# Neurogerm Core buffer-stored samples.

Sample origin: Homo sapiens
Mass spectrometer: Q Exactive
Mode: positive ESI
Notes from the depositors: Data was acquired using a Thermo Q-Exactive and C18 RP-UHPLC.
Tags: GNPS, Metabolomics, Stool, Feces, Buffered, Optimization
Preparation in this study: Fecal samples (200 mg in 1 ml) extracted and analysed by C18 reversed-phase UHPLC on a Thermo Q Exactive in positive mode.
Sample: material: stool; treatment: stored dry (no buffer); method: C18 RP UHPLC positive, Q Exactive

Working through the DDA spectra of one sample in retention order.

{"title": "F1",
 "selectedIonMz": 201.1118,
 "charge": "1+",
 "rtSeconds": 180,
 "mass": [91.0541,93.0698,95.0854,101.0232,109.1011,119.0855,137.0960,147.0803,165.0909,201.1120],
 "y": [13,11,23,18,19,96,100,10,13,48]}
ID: Composition C10H17O4+; not identified further. Possibly formed in the source.
Fragment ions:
91.0541 C7H7+
93.0698 C7H9+
95.0854 C7H11+
101.0232 C4H5O3+
109.1011 C8H13+ (C2H4O4 lost)
119.0855 C9H11+ (CH6O4 lost)
137.0960 C9H13O+ (CH2O2 + H2O lost)
147.0803 C10H11O+ (3 H2O lost)
165.0909 C10H13O2+ (2 H2O lost)
201.1120 C10H17O4+ precursor

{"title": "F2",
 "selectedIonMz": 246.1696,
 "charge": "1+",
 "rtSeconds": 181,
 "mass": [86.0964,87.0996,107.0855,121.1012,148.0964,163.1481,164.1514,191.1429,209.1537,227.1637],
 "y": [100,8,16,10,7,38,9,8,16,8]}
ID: Composition C12H24NO4+; not identified further.
Fragment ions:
107.0855 C8H11+
121.1012 C9H13+

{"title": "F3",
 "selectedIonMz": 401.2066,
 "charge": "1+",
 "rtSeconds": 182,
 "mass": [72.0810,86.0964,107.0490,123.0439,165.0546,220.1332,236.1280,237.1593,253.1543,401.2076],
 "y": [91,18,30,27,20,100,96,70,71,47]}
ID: Ion C22H29N2O5+, likely [M+H]+ of C22H28N2O5; structure open. Class: Phenols.
Fragment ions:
72.0810 C4H10N+
86.0964 C5H12N+
107.0490 C7H7O+
123.0439 C7H7O2+
165.0546 C9H9O3+
220.1332 C13H18NO2+
236.1280 C13H18NO3+
237.1593 C13H21N2O2+
253.1543 C13H21N2O3+
401.2076 C22H29N2O5+ precursor
Candidates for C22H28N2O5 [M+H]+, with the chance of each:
O=C(CCc1ccc(O)cc1)NCCCCNC(=O)CCc1ccc(O)c(O)c1 (in silico): 0.21
other: 0.79

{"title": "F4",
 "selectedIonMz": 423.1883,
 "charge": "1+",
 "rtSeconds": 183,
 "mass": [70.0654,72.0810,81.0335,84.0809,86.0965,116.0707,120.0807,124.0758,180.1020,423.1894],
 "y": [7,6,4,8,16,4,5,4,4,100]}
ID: Ion C22H28N2NaO5+, likely [M+Na]+ of C22H28N2O5; structure open. Another ion of the same compound would help confirm this.
Fragment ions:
70.0654 C4H8N+
72.0810 C4H10N+
81.0335 C5H5O+
84.0809 C5H10N+
86.0965 C5H12N+
116.0707 C5H10NO2+
120.0807 C8H10N+
124.0758 C7H10NO+
180.1020 C10H14NO2+
423.1894 C22H28N2NaO5+ precursor

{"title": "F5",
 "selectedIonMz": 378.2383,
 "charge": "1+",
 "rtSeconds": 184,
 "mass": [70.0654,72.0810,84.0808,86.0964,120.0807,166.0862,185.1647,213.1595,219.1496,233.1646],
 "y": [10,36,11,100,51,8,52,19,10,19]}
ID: Ion C20H32N3O4+, likely [M+H]+ of C20H31N3O4; structure open.
Fragment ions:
70.0654 C4H8N+
72.0810 C4H10N+
84.0808 C5H10N+
86.0964 C5H12N+
120.0807 C8H10N+
166.0862 C9H12NO2+
185.1647 C10H21N2O+
213.1595 C11H21N2O2+
219.1496 C13H19N2O+
233.1646 C14H21N2O+
Candidates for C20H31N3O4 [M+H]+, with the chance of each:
Ile-Phe-Val, CCC(C)C(N)C(=O)NC(Cc1ccccc1)C(=O)NC(C(=O)O)C(C)C: 0.23
Leu-Phe-Val, CC(C)CC(N)C(=O)NC(Cc1ccccc1)C(=O)NC(C(=O)O)C(C)C: 0.05
Leu-Val-Phe, CC(C)CC(N)C(=O)NC(C(=O)NC(Cc1ccccc1)C(=O)O)C(C)C: 0.04
other: 0.68

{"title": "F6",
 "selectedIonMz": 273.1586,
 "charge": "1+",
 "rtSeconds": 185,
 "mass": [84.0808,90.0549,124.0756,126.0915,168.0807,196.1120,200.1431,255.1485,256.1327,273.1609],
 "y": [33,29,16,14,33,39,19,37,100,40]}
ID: Ion formula probably C16H21N2O2+.
Fragment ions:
84.0808 C5H10N+
90.0549 C3H8NO2+
124.0756 C7H10NO+
126.0915 C7H12NO+
168.0807 C12H10N+
196.1120 C14H14N+ (C2H7NO2 lost)
200.1431 C14H18N+ (C2H3NO2 lost)
255.1485 C16H19N2O+ (H2O lost)
256.1327 C16H18NO2+ (NH3 lost)
273.1609 C16H21N2O2+ precursor

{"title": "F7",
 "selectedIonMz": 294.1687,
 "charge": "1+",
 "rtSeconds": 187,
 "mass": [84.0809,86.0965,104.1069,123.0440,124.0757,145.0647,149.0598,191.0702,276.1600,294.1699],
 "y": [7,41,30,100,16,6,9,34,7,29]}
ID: Composition C16H24NO4+; not identified further. Class: Phenols.
Fragment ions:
84.0809 C5H10N+
86.0965 C5H12N+
104.1069 C5H14NO+
123.0440 C7H7O2+
124.0757 C7H10NO+
145.0647 C10H9O+
149.0598 C9H9O2+
191.0702 C11H11O3+
276.1600 C16H22NO3+ (H2O lost)
294.1699 C16H24NO4+ precursor

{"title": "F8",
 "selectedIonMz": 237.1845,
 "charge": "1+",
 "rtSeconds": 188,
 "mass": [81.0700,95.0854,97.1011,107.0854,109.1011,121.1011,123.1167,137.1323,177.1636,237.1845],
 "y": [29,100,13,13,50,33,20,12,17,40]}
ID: Composition C15H25O2+; not identified further.
Fragment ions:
81.0700 C6H9+
95.0854 C7H11+
97.1011 C7H13+
107.0854 C8H11+
109.1011 C8H13+
121.1011 C9H13+
123.1167 C9H15+
137.1323 C10H17+
177.1636 C13H21+ (C2H4O2 lost)
237.1845 C15H25O2+ precursor
